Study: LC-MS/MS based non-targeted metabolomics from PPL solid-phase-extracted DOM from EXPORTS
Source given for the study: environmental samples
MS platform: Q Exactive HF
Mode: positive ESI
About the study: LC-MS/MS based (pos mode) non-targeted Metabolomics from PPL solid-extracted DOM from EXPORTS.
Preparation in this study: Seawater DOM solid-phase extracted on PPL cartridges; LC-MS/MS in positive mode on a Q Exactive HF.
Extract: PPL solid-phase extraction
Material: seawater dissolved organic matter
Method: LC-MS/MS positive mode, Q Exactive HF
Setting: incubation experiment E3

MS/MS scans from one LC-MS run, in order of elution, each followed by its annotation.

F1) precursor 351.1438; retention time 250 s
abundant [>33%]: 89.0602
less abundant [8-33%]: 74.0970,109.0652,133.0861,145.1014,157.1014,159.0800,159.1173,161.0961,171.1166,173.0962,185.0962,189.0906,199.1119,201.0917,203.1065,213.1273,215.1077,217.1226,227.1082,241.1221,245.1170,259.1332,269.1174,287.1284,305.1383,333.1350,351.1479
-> Main product ions: 287.1284 C17H19O4+, 259.1332 C16H19O3+, 245.1170 C15H17O3+, 241.1221 C16H17O2+, 133.0861 C6H13O3+, 89.0602 C4H9O2+. C18H23O7+; most likely C18H22O7 as [M+H]+. No structure assigned.

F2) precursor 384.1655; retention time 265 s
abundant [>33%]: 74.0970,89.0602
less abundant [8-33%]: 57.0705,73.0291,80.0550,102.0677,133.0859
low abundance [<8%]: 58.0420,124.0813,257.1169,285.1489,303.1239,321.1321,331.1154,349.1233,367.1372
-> Peaks explained: 133.0859 C6H13O3+, 89.0602 C4H9O2+, 73.0291 C3H5O2+, 57.0705 C4H9+. Ion formula C18H26NO8+; adduct and structure open.

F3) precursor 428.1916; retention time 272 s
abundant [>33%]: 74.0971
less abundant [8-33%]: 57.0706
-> Ion formula C20H30NO9+; adduct and structure open. Another ion of the same compound would help confirm this.

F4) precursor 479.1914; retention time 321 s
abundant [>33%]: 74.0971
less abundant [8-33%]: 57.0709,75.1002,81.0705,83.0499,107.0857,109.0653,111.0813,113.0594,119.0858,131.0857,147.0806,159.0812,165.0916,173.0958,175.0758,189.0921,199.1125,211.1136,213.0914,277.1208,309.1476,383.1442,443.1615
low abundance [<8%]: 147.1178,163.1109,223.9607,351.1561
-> Fragments: 211.1136 C12H16FO2+, 81.0705 C6H9+, 74.0971 C4H12N+. Ion C23H26F3N4O4+; neutral C23H25F3N4O4, RDBE 12; structure open.

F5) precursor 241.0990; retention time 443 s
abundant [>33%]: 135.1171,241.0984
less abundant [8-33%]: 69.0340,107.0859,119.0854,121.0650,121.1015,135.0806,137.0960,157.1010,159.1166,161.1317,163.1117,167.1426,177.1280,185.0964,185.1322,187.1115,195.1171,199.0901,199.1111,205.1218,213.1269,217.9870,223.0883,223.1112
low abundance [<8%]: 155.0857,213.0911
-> Main product ions: 135.1171 C10H15+, 121.1015 C9H13+. Ion formula C13H18ClO2+; adduct and structure open.

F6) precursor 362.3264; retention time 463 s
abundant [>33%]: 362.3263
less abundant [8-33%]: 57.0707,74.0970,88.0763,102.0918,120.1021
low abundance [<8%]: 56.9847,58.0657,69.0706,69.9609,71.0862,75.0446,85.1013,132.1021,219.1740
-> Main product ions: 120.1021 C5H14NO2+, 74.0970 C4H12N+. Ion formula C20H44NO4+; adduct and structure open. Likely class: Organonitrogen compounds.

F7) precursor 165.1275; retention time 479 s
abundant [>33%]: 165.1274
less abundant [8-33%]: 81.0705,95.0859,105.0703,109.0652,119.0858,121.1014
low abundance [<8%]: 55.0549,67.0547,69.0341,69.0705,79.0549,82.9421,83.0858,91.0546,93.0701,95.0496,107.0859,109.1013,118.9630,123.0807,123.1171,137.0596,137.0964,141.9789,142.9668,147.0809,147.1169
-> Assigned ions: 121.1014 C9H13+, 109.0652 C7H9O+, 81.0705 C6H9+. Ion formula C11H17O+; adduct and structure open.

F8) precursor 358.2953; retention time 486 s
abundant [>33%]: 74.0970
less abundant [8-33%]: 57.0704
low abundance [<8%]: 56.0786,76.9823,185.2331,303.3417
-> Fragments: 74.0970 C4H12N+, 57.0704 C4H9+. Ion formula C20H40NO4+; adduct and structure open.
